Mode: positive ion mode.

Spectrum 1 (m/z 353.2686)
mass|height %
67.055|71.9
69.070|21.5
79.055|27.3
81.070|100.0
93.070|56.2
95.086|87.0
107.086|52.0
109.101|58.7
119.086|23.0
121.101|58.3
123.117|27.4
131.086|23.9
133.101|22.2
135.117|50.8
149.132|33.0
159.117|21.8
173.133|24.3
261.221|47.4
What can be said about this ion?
[M+H]+ of MG 18:3, C21H36O4; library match, given at the level the spectrum supports. Compound class: monoacylglycerol. RT 6.5 min.
Peaks: m/z 67.055 C5H7+; m/z 69.070 C5H9+; m/z 79.055 C6H7+; m/z 81.070 C6H9+; m/z 93.070 C7H9+; m/z 95.086 C7H11+; m/z 107.086 C8H11+; m/z 109.101 C8H13+; m/z 119.086 C9H11+; m/z 131.086 C10H11+; m/z 149.132 C11H17+; m/z 159.117 C12H15+; m/z 173.133 C13H17+; m/z 261.221 C18H29O+

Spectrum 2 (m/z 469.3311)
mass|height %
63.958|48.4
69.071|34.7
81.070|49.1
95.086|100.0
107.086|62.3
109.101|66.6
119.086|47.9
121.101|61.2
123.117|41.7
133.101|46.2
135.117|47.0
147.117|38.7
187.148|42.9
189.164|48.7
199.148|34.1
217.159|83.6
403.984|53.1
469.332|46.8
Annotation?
C30H44O4, [M+H]+: CC1(C(=O)O)CCC2(C)CCC3(C)C(=C2C1)CC(=O)C1C2(C)CCC(=O)C(C)(C)C2CCC13C or an isomer (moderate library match). RT 6.5 min.
Peaks: m/z 69.071 C5H9+; m/z 81.070 C6H9+; m/z 95.086 C7H11+; m/z 107.086 C8H11+; m/z 109.101 C8H13+; m/z 119.086 C9H11+; m/z 187.148 C14H19+; m/z 189.164 C14H21+; m/z 199.148 C15H19+; m/z 217.159 C15H21O+; m/z 469.332 precursor

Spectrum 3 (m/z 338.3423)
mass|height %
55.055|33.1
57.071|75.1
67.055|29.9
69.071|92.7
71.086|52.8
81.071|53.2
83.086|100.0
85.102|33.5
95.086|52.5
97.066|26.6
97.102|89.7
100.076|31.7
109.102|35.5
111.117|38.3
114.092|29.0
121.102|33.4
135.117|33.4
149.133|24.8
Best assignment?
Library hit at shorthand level: FA 22:1 amide | C22H43NO | [M+H]+. The chain is known only by its carbons and double bonds. (fatty acid amide). RT 8.5 min.
Peaks: m/z 55.055 C4H7+; m/z 57.071 C4H9+; m/z 67.055 C5H7+; m/z 69.071 C5H9+; m/z 71.086 C5H11+; m/z 81.071 C6H9+; m/z 83.086 C6H11+; m/z 85.102 C6H13+; m/z 95.086 C7H11+; m/z 97.066 C6H9O+; m/z 97.102 C7H13+; m/z 100.076 C5H10NO+; m/z 109.102 C8H13+; m/z 111.117 C8H15+; m/z 114.092 C6H12NO+; m/z 149.133 C11H17+

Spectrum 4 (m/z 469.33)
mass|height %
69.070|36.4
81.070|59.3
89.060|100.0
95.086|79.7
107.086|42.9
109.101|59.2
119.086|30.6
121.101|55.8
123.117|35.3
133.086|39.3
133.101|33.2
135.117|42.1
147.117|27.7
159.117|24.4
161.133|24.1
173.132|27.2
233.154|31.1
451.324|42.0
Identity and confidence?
Formula C30H44O4 ([M+H]+), rings plus double bonds: 9. No structure assigned. RT 6.7 min.
Peaks: m/z 69.070 C5H9+; m/z 81.070 C6H9+; m/z 95.086 C7H11+; m/z 107.086 C8H11+; m/z 109.101 C8H13+; m/z 119.086 C9H11+; m/z 159.117 C12H15+; m/z 161.133 C12H17+; m/z 173.132 C13H17+; m/z 233.154 C15H21O2+

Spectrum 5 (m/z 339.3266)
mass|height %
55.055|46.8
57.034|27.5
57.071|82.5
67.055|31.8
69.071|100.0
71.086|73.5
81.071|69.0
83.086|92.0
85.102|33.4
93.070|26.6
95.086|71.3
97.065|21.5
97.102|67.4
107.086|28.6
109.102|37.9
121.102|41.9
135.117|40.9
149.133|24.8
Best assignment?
C22H42O2, seen as [M+H]+: FA 22:1. Class: fatty acid. RT 7.6 min.
Peaks: m/z 55.055 C4H7+; m/z 57.034 C3H5O+; m/z 57.071 C4H9+; m/z 67.055 C5H7+; m/z 69.071 C5H9+; m/z 71.086 C5H11+; m/z 81.071 C6H9+; m/z 83.086 C6H11+; m/z 85.102 C6H13+; m/z 93.070 C7H9+; m/z 95.086 C7H11+; m/z 97.065 C6H9O+; m/z 97.102 C7H13+; m/z 107.086 C8H11+; m/z 109.102 C8H13+; m/z 149.133 C11H17+

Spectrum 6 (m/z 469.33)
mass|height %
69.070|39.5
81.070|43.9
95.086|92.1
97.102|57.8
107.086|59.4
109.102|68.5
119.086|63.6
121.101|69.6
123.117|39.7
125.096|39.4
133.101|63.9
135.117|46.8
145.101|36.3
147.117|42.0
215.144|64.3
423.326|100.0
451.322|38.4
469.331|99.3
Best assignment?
C30H44O4, [M+H]+: CC1(C(=O)O)CCC2(C)CCC3(C)C(=C2C1)CC(=O)C1C2(C)CCC(=O)C(C)(C)C2CCC13C or an isomer (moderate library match). RT 7.2 min.
Peaks: m/z 69.070 C5H9+; m/z 81.070 C6H9+; m/z 95.086 C7H11+; m/z 107.086 C8H11+; m/z 109.102 C8H13+; m/z 119.086 C9H11+; m/z 145.101 C11H13+; m/z 215.144 C15H19O+; m/z 423.326 C29H43O2+; m/z 451.322 C30H43O3+; m/z 469.331 precursor

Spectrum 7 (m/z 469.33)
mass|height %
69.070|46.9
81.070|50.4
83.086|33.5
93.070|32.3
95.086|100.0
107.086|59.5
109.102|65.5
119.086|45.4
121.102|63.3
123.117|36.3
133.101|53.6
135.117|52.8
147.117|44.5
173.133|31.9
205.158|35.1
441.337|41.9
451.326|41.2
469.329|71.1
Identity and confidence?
[M+H]+ of C30H44O4; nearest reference CC1(C(=O)O)CCC2(C)CCC3(C)C(=C2C1)CC(=O)C1C2(C)CCC(=O)C(C)(C)C2CCC13C, or a close isomer. RT 6.6 min.
Peaks: m/z 69.070 C5H9+; m/z 81.070 C6H9+; m/z 93.070 C7H9+; m/z 95.086 C7H11+; m/z 107.086 C8H11+; m/z 109.102 C8H13+; m/z 119.086 C9H11+; m/z 173.133 C13H17+; m/z 469.329 precursor

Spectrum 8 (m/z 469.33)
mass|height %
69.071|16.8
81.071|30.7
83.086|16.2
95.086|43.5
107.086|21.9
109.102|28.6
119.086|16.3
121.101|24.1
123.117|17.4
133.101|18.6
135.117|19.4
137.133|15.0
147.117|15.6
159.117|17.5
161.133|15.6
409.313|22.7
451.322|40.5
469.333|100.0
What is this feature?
C30H44O4, [M+H]+: C12=C3CC(=O)C4C5(C)CCC(=O)C(C)(C)C5CCC4(C)C3(C)CCC1(C)CCC(C)(C(=O)O)C2 or an isomer (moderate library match). RT 7.0 min.
Peaks: m/z 69.071 C5H9+; m/z 81.071 C6H9+; m/z 95.086 C7H11+; m/z 107.086 C8H11+; m/z 109.102 C8H13+; m/z 119.086 C9H11+; m/z 159.117 C12H15+; m/z 161.133 C12H17+; m/z 451.322 C30H43O3+; m/z 469.333 precursor

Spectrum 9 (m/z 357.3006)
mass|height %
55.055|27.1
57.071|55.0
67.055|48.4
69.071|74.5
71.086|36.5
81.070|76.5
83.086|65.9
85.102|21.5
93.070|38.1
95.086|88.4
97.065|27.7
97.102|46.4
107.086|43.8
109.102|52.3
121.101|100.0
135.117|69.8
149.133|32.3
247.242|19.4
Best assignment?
[M+H]+ of MG 18:1, C21H40O4; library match, given at the level the spectrum supports. Belongs to monoacylglycerol. RT 7.4 min.
Peaks: m/z 55.055 C4H7+; m/z 57.071 C4H9+; m/z 67.055 C5H7+; m/z 69.071 C5H9+; m/z 71.086 C5H11+; m/z 81.070 C6H9+; m/z 83.086 C6H11+; m/z 85.102 C6H13+; m/z 93.070 C7H9+; m/z 95.086 C7H11+; m/z 97.065 C6H9O+; m/z 97.102 C7H13+; m/z 107.086 C8H11+; m/z 109.102 C8H13+; m/z 149.133 C11H17+; m/z 247.242 C18H31+

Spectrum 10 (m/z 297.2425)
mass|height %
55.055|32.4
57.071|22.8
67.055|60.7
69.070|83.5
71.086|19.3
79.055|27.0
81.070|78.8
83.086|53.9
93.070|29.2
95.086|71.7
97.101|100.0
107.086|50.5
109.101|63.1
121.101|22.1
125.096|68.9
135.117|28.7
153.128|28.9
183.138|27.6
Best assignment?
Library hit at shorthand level: FA 18:2;O | C18H32O3 | [M+H]+. Only the carbons, unsaturation and extra oxygens of the chain are known. (fatty acid). RT 6.4 min.
Peaks: m/z 55.055 C4H7+; m/z 57.071 C4H9+; m/z 67.055 C5H7+; m/z 69.070 C5H9+; m/z 71.086 C5H11+; m/z 79.055 C6H7+; m/z 81.070 C6H9+; m/z 83.086 C6H11+; m/z 93.070 C7H9+; m/z 95.086 C7H11+; m/z 97.101 C7H13+; m/z 107.086 C8H11+; m/z 109.101 C8H13+; m/z 125.096 C8H13O+; m/z 153.128 C10H17O+

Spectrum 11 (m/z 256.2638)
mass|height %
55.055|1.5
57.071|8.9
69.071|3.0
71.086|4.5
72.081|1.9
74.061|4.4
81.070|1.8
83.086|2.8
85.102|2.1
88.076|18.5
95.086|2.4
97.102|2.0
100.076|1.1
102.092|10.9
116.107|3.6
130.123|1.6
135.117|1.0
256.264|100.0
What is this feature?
Level 2: Palmitamide | C16H33NO | [M+H]+ | CCCCCCCCCCCCCCCC(N)=O Chain, branch and double-bond positions are not determined. Belongs to Lipids and lipid-like molecules > Fatty Acyls. RT 7.3 min.
Peaks: m/z 55.055 C4H7+; m/z 57.071 C4H9+; m/z 69.071 C5H9+; m/z 71.086 C5H11+; m/z 72.081 C4H10N+; m/z 74.061 C3H8NO+; m/z 81.070 C6H9+; m/z 83.086 C6H11+; m/z 85.102 C6H13+; m/z 88.076 C4H10NO+; m/z 95.086 C7H11+; m/z 97.102 C7H13+; m/z 100.076 C5H10NO+; m/z 102.092 C5H12NO+; m/z 116.107 C6H14NO+; m/z 130.123 C7H16NO+; m/z 256.264 precursor

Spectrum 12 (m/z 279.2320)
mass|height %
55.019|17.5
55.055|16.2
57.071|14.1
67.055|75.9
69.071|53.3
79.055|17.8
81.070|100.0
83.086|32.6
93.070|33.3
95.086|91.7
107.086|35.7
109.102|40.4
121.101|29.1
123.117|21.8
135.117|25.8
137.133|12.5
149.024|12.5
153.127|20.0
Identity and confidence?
FA 18:2;O, C18H32O3, [M+H-H2O]+ (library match). Compound class: fatty acid. RT 6.4 min.
Peaks: m/z 55.055 C4H7+; m/z 57.071 C4H9+; m/z 67.055 C5H7+; m/z 69.071 C5H9+; m/z 79.055 C6H7+; m/z 81.070 C6H9+; m/z 83.086 C6H11+; m/z 93.070 C7H9+; m/z 95.086 C7H11+; m/z 107.086 C8H11+; m/z 109.102 C8H13+; m/z 137.133 C10H17+

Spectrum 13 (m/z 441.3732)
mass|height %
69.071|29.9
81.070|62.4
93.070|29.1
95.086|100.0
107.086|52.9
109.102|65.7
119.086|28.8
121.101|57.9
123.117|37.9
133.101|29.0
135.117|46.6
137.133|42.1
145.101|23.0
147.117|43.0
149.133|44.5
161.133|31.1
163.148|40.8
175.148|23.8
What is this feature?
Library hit: Protopanaxatriol; C30H52O4; [M+H-2H2O]+; CC(C)=CCCC(C)(O)C1CCC2(C)C1C(O)CC1C3(C)CCC(O)C(C)(C)C3C(O)CC12C. (Lipids and lipid-like molecules / Prenol lipids). RT 6.8 min.
Peaks: m/z 69.071 C5H9+; m/z 81.070 C6H9+; m/z 93.070 C7H9+; m/z 95.086 C7H11+; m/z 107.086 C8H11+; m/z 109.102 C8H13+; m/z 119.086 C9H11+; m/z 145.101 C11H13+; m/z 149.133 C11H17+; m/z 161.133 C12H17+; m/z 163.148 C12H19+; m/z 175.148 C13H19+

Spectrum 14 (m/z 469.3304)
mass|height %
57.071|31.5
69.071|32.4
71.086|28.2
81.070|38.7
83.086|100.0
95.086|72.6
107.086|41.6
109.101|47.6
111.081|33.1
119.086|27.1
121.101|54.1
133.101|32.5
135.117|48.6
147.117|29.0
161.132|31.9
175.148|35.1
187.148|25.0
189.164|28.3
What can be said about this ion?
Level 4: C30H44O4 | [M+H]+. RT 6.5 min.
Peaks: m/z 57.071 C4H9+; m/z 69.071 C5H9+; m/z 71.086 C5H11+; m/z 81.070 C6H9+; m/z 83.086 C6H11+; m/z 95.086 C7H11+; m/z 107.086 C8H11+; m/z 109.101 C8H13+; m/z 111.081 C7H11O+; m/z 119.086 C9H11+; m/z 161.132 C12H17+; m/z 175.148 C13H19+; m/z 187.148 C14H19+; m/z 189.164 C14H21+

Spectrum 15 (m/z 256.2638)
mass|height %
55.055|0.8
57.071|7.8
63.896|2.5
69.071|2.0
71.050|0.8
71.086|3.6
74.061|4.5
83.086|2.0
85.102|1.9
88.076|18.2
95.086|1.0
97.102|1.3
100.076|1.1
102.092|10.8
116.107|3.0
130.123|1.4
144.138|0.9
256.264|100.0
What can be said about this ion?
Neutral formula C16H33NO ([M+H]+); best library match Palmitamide, SMILES CCCCCCCCCCCCCCCC(N)=O. Branching and double-bond position are not determined by this spectrum. Compound class: Fatty Acyls. RT 7.2 min.
Peaks: m/z 55.055 C4H7+; m/z 57.071 C4H9+; m/z 69.071 C5H9+; m/z 71.050 C4H7O+; m/z 71.086 C5H11+; m/z 74.061 C3H8NO+; m/z 83.086 C6H11+; m/z 85.102 C6H13+; m/z 88.076 C4H10NO+; m/z 95.086 C7H11+; m/z 97.102 C7H13+; m/z 100.076 C5H10NO+; m/z 102.092 C5H12NO+; m/z 116.107 C6H14NO+; m/z 130.123 C7H16NO+; m/z 144.138 C8H18NO+; m/z 256.264 precursor

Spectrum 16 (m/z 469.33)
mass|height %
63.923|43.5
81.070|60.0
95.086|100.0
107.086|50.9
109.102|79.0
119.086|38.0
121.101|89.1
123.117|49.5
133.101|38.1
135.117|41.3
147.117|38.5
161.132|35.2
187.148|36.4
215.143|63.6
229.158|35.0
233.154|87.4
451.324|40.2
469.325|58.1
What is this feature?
[M+H]+ of C30H44O4; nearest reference CC1(C(=O)O)CCC2(C)CCC3(C)C(=C2C1)CC(=O)C1C2(C)CCC(=O)C(C)(C)C2CCC13C, or a close isomer. RT 6.3 min.
Peaks: m/z 81.070 C6H9+; m/z 95.086 C7H11+; m/z 107.086 C8H11+; m/z 109.102 C8H13+; m/z 119.086 C9H11+; m/z 161.132 C12H17+; m/z 187.148 C14H19+; m/z 215.143 C15H19O+

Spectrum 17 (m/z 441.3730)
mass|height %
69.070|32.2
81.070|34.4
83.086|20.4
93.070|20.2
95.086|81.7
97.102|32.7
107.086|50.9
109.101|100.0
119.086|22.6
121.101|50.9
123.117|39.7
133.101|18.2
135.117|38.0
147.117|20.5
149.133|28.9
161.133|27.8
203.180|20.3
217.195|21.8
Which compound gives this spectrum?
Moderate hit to Protopanaxatriol, C1(O)CC2(C)C(CC(O)C3C(C(C)(O)CCC=C(C)C)CCC32C)C2(C)CCC(O)C(C)(C)C12; C30H52O4 as [M+H-2H2O]+. The formula is firmer than the structure. (Lipids and lipid-like molecules / Prenol lipids). RT 8.9 min.
Peaks: m/z 69.070 C5H9+; m/z 81.070 C6H9+; m/z 83.086 C6H11+; m/z 93.070 C7H9+; m/z 95.086 C7H11+; m/z 107.086 C8H11+; m/z 109.101 C8H13+; m/z 119.086 C9H11+; m/z 149.133 C11H17+; m/z 161.133 C12H17+

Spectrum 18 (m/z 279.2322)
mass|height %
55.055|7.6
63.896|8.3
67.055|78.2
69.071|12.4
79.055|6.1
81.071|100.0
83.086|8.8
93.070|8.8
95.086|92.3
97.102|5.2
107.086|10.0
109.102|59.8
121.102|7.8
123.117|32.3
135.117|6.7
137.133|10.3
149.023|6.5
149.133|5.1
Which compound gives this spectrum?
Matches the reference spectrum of FA 18:2;O: C18H32O3, ion [M+H-H2O]+. Belongs to fatty acid. RT 7.0 min.
Peaks: m/z 55.055 C4H7+; m/z 67.055 C5H7+; m/z 69.071 C5H9+; m/z 79.055 C6H7+; m/z 81.071 C6H9+; m/z 83.086 C6H11+; m/z 93.070 C7H9+; m/z 95.086 C7H11+; m/z 97.102 C7H13+; m/z 107.086 C8H11+; m/z 109.102 C8H13+; m/z 137.133 C10H17+; m/z 149.133 C11H17+

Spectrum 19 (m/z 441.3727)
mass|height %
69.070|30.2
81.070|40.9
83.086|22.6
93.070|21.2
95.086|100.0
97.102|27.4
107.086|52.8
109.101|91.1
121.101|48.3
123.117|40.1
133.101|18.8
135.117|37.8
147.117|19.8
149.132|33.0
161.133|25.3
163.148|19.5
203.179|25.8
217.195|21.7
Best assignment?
C30H52O4, [M+H-2H2O]+: Protopanaxatriol or an isomer (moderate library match). CC(C)=CCCC(C)(O)C1CCC2(C)C1C(O)CC1C3(C)CCC(O)C(C)(C)C3C(O)CC12C. Compound class: Lipids and lipid-like molecules > Prenol lipids. RT 8.9 min.
Peaks: m/z 69.070 C5H9+; m/z 81.070 C6H9+; m/z 83.086 C6H11+; m/z 93.070 C7H9+; m/z 95.086 C7H11+; m/z 107.086 C8H11+; m/z 109.101 C8H13+; m/z 149.132 C11H17+; m/z 161.133 C12H17+; m/z 163.148 C12H19+

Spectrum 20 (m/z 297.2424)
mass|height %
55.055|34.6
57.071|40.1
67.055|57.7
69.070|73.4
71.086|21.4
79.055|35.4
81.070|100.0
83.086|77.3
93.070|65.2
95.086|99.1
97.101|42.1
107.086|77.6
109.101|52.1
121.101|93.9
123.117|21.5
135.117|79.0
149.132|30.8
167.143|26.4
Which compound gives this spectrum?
Lipid FA 18:2;O (C18H32O3, [M+H]+), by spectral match. Compound class: fatty acid. RT 6.4 min.
Peaks: m/z 55.055 C4H7+; m/z 57.071 C4H9+; m/z 67.055 C5H7+; m/z 69.070 C5H9+; m/z 71.086 C5H11+; m/z 79.055 C6H7+; m/z 81.070 C6H9+; m/z 83.086 C6H11+; m/z 93.070 C7H9+; m/z 95.086 C7H11+; m/z 97.101 C7H13+; m/z 107.086 C8H11+; m/z 109.101 C8H13+; m/z 149.132 C11H17+

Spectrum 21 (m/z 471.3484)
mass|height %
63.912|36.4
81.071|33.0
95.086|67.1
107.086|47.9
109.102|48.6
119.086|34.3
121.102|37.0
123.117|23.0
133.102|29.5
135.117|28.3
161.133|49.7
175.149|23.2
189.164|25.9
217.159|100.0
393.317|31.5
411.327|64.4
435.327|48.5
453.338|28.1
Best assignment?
Level 3: C30H46O4 | [M+H]+ | CC(=CCCC(CO)C1CCC2(C)C3=C(CCC12C)C1(C)CCC(=O)C(C)(C)C1CC3)C(=O)O or isomer Alternative with the same formula: Enoxolone (CC1(C(=O)O)CCC2(C)CCC3(C)C(=C2C1)CC(=O)C1C2(C)CCC(O)C(C)(C)C2CCC13C). (Lipids and lipid-like molecules / Prenol lipids). RT 7.6 min.
Peaks: m/z 81.071 C6H9+; m/z 95.086 C7H11+; m/z 107.086 C8H11+; m/z 109.102 C8H13+; m/z 119.086 C9H11+; m/z 161.133 C12H17+; m/z 175.149 C13H19+; m/z 189.164 C14H21+; m/z 217.159 C15H21O+; m/z 435.327 C30H43O2+; m/z 453.338 C30H45O3+

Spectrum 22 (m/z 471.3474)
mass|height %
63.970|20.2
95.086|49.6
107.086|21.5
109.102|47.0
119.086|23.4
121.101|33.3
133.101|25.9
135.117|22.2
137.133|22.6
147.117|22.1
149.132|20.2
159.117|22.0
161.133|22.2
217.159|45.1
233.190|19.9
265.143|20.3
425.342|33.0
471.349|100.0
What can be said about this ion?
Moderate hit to 11-Keto-beta-boswellic acid, CC1CCC2(C)CCC3(C)C(=CC(=O)C4C5(C)CCC(O)C(C)(C(=O)O)C5CCC43C)C2C1C; C30H46O4 as [M+H]+. The formula is firmer than the structure. Alternative with the same formula: CC1CCC2(C)CCC3(C)C(=C2C1C)CC(=O)C1C2(C)CCC(O)C(C)(C(=O)O)C2CCC13C. Class: Prenol lipids. RT 7.0 min.
Peaks: m/z 95.086 C7H11+; m/z 107.086 C8H11+; m/z 109.102 C8H13+; m/z 119.086 C9H11+; m/z 137.133 C10H17+; m/z 149.132 C11H17+; m/z 159.117 C12H15+; m/z 161.133 C12H17+; m/z 233.190 C16H25O+; m/z 265.143 C15H21O4+; m/z 471.349 precursor

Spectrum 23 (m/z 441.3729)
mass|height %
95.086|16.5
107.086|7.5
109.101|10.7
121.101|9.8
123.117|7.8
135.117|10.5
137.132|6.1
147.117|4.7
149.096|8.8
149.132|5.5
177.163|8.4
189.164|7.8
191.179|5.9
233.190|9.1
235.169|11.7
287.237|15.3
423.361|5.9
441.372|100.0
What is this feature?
Level 2: 11-oxo-alpha-amyrin | C30H48O2 | [M+H]+ | CC1CCC2(C)CCC3(C)C(=CC(=O)C4C5(C)CCC(O)C(C)(C)C5CCC43C)C2C1C. (Lipids and lipid-like molecules > Prenol lipids). RT 8.3 min.
Peaks: m/z 95.086 C7H11+; m/z 107.086 C8H11+; m/z 109.101 C8H13+; m/z 137.132 C10H17+; m/z 149.096 C10H13O+; m/z 149.132 C11H17+; m/z 177.163 C13H21+; m/z 189.164 C14H21+; m/z 191.179 C14H23+; m/z 233.190 C16H25O+; m/z 235.169 C15H23O2+; m/z 287.237 C20H31O+; m/z 423.361 C30H47O+; m/z 441.372 precursor

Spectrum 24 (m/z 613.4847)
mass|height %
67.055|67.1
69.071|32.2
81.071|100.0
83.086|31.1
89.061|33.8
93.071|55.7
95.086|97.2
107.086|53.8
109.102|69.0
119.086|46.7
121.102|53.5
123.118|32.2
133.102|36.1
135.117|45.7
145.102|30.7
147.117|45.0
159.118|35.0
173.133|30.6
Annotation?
DG 36:6, C39H64O5, [M+H]+ (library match). (diacylglycerol). RT 8.5 min.
Peaks: m/z 67.055 C5H7+; m/z 69.071 C5H9+; m/z 81.071 C6H9+; m/z 83.086 C6H11+; m/z 93.071 C7H9+; m/z 95.086 C7H11+; m/z 107.086 C8H11+; m/z 109.102 C8H13+; m/z 119.086 C9H11+; m/z 145.102 C11H13+; m/z 159.118 C12H15+; m/z 173.133 C13H17+

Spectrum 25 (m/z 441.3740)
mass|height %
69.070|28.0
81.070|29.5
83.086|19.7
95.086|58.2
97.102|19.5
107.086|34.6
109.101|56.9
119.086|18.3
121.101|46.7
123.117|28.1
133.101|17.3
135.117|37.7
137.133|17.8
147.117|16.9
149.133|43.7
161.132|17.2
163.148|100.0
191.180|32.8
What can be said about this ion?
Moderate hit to 22-Hydoxy-2-hopen-1-one, CC(C)(O)C1CCC2(C)C1CCC1(C)C2CCC2C3(C)C(=O)C=CC(C)(C)C3CCC21C; C30H48O2 as [M+H]+. The formula is firmer than the structure. RT 8.2 min.
Peaks: m/z 69.070 C5H9+; m/z 81.070 C6H9+; m/z 83.086 C6H11+; m/z 95.086 C7H11+; m/z 107.086 C8H11+; m/z 109.101 C8H13+; m/z 119.086 C9H11+; m/z 137.133 C10H17+; m/z 149.133 C11H17+; m/z 161.132 C12H17+; m/z 163.148 C12H19+; m/z 191.180 C14H23+

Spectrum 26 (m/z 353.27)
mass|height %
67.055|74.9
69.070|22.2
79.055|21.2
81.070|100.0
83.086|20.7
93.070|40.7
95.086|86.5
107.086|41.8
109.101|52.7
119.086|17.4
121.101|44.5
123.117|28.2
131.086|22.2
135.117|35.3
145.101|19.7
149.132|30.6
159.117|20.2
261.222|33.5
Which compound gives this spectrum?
[M+H]+ of MG 18:3, C21H36O4; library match, given at the level the spectrum supports. Belongs to monoacylglycerol. RT 6.5 min.
Peaks: m/z 67.055 C5H7+; m/z 69.070 C5H9+; m/z 79.055 C6H7+; m/z 81.070 C6H9+; m/z 83.086 C6H11+; m/z 93.070 C7H9+; m/z 95.086 C7H11+; m/z 107.086 C8H11+; m/z 109.101 C8H13+; m/z 119.086 C9H11+; m/z 131.086 C10H11+; m/z 145.101 C11H13+; m/z 149.132 C11H17+; m/z 159.117 C12H15+; m/z 261.222 C18H29O+

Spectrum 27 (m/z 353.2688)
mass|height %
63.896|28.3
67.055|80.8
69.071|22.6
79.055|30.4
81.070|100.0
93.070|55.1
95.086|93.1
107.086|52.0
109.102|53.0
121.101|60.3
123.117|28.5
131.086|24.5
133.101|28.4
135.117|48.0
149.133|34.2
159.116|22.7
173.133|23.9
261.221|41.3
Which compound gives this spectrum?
MG 18:3, C21H36O4, [M+H]+ (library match). The chain is known only by its carbons and double bonds. Compound class: monoacylglycerol. RT 6.6 min.
Peaks: m/z 67.055 C5H7+; m/z 69.071 C5H9+; m/z 79.055 C6H7+; m/z 81.070 C6H9+; m/z 93.070 C7H9+; m/z 95.086 C7H11+; m/z 107.086 C8H11+; m/z 109.102 C8H13+; m/z 131.086 C10H11+; m/z 149.133 C11H17+; m/z 159.116 C12H15+; m/z 173.133 C13H17+; m/z 261.221 C18H29O+

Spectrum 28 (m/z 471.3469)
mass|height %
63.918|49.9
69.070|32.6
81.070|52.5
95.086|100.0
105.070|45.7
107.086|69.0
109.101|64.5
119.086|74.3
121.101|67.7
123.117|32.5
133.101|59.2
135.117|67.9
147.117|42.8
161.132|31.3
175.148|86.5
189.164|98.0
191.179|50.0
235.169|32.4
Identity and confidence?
Tentative: enoxolone (C30H46O4, [M+H]+), CC1(C(=O)O)CCC2(C)CCC3(C)C(=CC(=O)C4C5(C)CCC(O)C(C)(C)C5CCC43C)C2C1, or a close isomer. The spectrum does not separate it from CC1(C(=O)O)CCC2(C)CCC3(C)C(=C2C1)CC(=O)C1C2(C)CCC(O)C(C)(C)C2CCC13C. (Lipids and lipid-like molecules > Prenol lipids). RT 6.4 min.
Peaks: m/z 69.070 C5H9+; m/z 81.070 C6H9+; m/z 95.086 C7H11+; m/z 105.070 C8H9+; m/z 107.086 C8H11+; m/z 109.101 C8H13+; m/z 119.086 C9H11+; m/z 161.132 C12H17+; m/z 175.148 C13H19+; m/z 189.164 C14H21+; m/z 235.169 C15H23O2+

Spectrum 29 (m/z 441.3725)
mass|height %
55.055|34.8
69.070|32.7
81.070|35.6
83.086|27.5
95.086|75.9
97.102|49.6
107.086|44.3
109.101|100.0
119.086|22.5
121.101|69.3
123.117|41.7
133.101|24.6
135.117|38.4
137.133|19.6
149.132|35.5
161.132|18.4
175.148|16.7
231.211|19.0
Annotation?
Tentative: Protopanaxatriol (C30H52O4, [M+H-2H2O]+), CC(C)=CCCC(C)(O)C1CCC2(C)C1C(O)CC1C3(C)CCC(O)C(C)(C)C3C(O)CC12C, or a close isomer. Belongs to Lipids and lipid-like molecules > Prenol lipids. RT 9.1 min.
Peaks: m/z 55.055 C4H7+; m/z 69.070 C5H9+; m/z 81.070 C6H9+; m/z 83.086 C6H11+; m/z 95.086 C7H11+; m/z 107.086 C8H11+; m/z 109.101 C8H13+; m/z 119.086 C9H11+; m/z 149.132 C11H17+; m/z 161.132 C12H17+; m/z 175.148 C13H19+

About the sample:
Organism: Euphorbiaceae
Instrument: Q-Exactive Plus
Preparation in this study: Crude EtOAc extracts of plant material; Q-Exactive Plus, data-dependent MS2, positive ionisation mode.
Setting: New Caledonia
Method: Q-Exactive Plus, ddMS2, positive mode
Material: plant crude extract
Extract: ethyl acetate
Data set: New Caledonian Euphorbiaceae part1
